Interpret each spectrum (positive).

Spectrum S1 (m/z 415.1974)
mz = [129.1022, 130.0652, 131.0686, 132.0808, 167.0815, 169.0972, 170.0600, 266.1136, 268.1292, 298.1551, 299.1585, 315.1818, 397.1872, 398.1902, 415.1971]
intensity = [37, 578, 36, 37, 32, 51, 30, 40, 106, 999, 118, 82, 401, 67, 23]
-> Likely formula C21H26N4O5 ([M+H]+, ion C21H27N4O5+). Class: Carboxylic acids and derivatives. (p = 0.98). RT = 2.5 min.
Possible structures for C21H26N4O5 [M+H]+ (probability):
O=C(O)CCC(=O)NCCCCC1NC(=O)C(Cc2c[nH]c3ccccc23)NC1=O (in silico) (18%)
not listed (82%)
Peak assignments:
415.1971: C21H27N4O5+ (precursor)
397.1872: C21H25N4O4+ (loss of H2O)
315.1818: C17H23N4O2+
298.1551: C17H20N3O2+
268.1292: C12H18N3O4+
169.0972: C8H13N2O2+
130.0652: C9H8N+

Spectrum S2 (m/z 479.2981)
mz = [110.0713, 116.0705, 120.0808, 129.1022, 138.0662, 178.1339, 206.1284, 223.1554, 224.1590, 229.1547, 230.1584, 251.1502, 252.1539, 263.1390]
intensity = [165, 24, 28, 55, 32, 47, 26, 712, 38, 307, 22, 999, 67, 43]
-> The ion is C23H39N6O5+. (p = 0.94). RT = 2.4 min.
Peak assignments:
263.1390: C14H19N2O3+
251.1502: C12H19N4O2+
229.1547: C11H21N2O3+
223.1554: C11H19N4O+
178.1339: C10H16N3+
129.1022: C6H13N2O+
110.0713: C5H8N3+

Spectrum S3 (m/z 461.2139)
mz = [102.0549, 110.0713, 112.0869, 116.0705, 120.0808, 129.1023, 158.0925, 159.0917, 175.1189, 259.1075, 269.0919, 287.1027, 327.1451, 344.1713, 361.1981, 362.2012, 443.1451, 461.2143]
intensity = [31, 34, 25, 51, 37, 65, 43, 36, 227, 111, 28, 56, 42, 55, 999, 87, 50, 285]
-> Ion formula probably C21H29N6O6+. (p = 0.58). RT = 2.2 min.
Peak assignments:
461.2143: C21H29N6O6+ (precursor)
361.1981: C17H25N6O3+
344.1713: C17H22N5O3+
327.1451: C17H19N4O3+
287.1027: C15H15N2O4+
259.1075: C14H15N2O3+
175.1189: C6H15N4O2+
158.0925: C6H12N3O2+
129.1023: C6H13N2O+
116.0705: C5H10NO2+

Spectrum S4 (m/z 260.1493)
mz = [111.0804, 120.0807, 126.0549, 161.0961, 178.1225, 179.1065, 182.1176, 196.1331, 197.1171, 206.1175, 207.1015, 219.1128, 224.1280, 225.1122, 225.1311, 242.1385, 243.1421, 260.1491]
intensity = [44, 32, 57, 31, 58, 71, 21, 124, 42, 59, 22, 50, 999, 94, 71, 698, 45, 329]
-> Likely formula C12H21NO5 ([M+H]+, ion C12H22NO5+). (p = 0.92). RT = 2.1 min.
Peak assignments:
260.1491: C12H22NO5+ (precursor)
242.1385: C12H20NO4+ (loss of H2O)
225.1122: C12H17O4+ (loss of H2O + NH3)
224.1280: C12H18NO3+ (loss of 2 H2O)
206.1175: C12H16NO2+ (loss of 3 H2O)
197.1171: C11H17O3+ (loss of CH5NO2)
196.1331: C11H18NO2+ (loss of CH2O2 + H2O)
179.1065: C11H15O2+ (loss of CH7NO3)
178.1225: C11H16NO+ (loss of CH6O4)
126.0549: C6H8NO2+
111.0804: C7H11O+

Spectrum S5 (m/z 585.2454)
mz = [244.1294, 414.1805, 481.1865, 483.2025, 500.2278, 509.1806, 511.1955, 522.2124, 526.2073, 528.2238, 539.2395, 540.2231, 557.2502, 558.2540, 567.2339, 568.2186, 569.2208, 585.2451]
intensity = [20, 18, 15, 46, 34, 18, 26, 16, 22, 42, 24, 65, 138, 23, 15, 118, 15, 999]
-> The ion is C31H33N6O6+. (p = 0.91). RT = 1.7 min.
Peak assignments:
585.2451: C31H33N6O6+ (precursor)
568.2186: C31H30N5O6+ (loss of NH3)
567.2339: C31H31N6O5+ (loss of H2O)
557.2502: C30H33N6O5+ (loss of CO)
540.2231: C30H30N5O5+ (loss of CH3NO)
539.2395: C30H31N6O4+ (loss of CH2O2)
528.2238: C29H30N5O5+ (loss of C2H3NO)
526.2073: C29H28N5O5+ (loss of C2H5NO)
522.2124: C30H28N5O4+ (loss of CH5NO2)
511.1955: C29H27N4O5+ (loss of C2H6N2O)
509.1806: C29H25N4O5+ (loss of C2H8N2O)
500.2278: C28H30N5O4+ (loss of C3H3NO2)
483.2025: C28H27N4O4+
481.1865: C28H25N4O4+
414.1805: C25H24N3O3+
244.1294: C10H18N3O4+

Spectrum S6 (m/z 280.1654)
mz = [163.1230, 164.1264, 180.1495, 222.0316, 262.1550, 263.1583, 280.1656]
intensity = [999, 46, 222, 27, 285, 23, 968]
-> Likely formula C14H21N3O3 ([M+H]+, ion C14H22N3O3+). (p = 0.80). RT = 2.4 min.
Peak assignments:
280.1656: C14H22N3O3+ (precursor)
262.1550: C14H20N3O2+ (loss of H2O)
180.1495: C10H18N3+
163.1230: C10H15N2+

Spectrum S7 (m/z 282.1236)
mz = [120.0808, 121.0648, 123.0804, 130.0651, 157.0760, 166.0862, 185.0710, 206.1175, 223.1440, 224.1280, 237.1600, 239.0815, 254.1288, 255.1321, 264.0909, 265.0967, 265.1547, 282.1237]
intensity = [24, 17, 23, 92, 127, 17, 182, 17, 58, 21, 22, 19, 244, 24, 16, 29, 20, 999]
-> The ion is C16H16N3O2+. (p = 1.00). RT = 2.2 min.
Peak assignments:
282.1237: C16H16N3O2+ (precursor)
265.0967: C16H13N2O2+ (loss of NH3)
254.1288: C15H16N3O+ (loss of CO)
239.0815: C14H11N2O2+ (loss of C2H5N)
185.0710: C11H9N2O+ (loss of C5H7NO)
166.0862: C9H12NO2+
157.0760: C10H9N2+
130.0651: C9H8N+
123.0804: C8H11O+
121.0648: C8H9O+
120.0808: C8H10N+

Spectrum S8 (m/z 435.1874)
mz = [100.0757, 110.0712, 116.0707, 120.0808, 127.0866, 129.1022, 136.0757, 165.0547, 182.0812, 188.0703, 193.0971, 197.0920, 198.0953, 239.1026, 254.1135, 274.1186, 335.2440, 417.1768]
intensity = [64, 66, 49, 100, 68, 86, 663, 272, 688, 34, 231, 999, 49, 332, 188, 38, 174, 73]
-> Likely formula C20H26N4O7 ([M+H]+, ion C20H27N4O7+). (p = 0.98). RT = 2.1 min.
Peak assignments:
417.1768: C20H25N4O6+ (loss of H2O)
254.1135: C11H16N3O4+
239.1026: C11H15N2O4+
197.0920: C9H13N2O3+
193.0971: C10H13N2O2+
182.0812: C9H12NO3+
165.0547: C9H9O3+
136.0757: C8H10NO+
129.1022: C6H13N2O+
127.0866: C6H11N2O+
120.0808: C8H10N+
116.0707: C5H10NO2+
110.0712: C5H8N3+
100.0757: C5H10NO+

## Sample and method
Species: Streptomyces sp.
Instrument: Q Exactive
Preparation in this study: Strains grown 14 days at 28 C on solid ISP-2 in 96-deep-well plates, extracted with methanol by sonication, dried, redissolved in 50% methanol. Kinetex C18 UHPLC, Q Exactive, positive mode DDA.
Run details: time: 14 days; material: culture extract; medium: ISP-2 agar; extract: methanol; method: C18 reversed phase, positive mode DDA, Q Exactive
Study: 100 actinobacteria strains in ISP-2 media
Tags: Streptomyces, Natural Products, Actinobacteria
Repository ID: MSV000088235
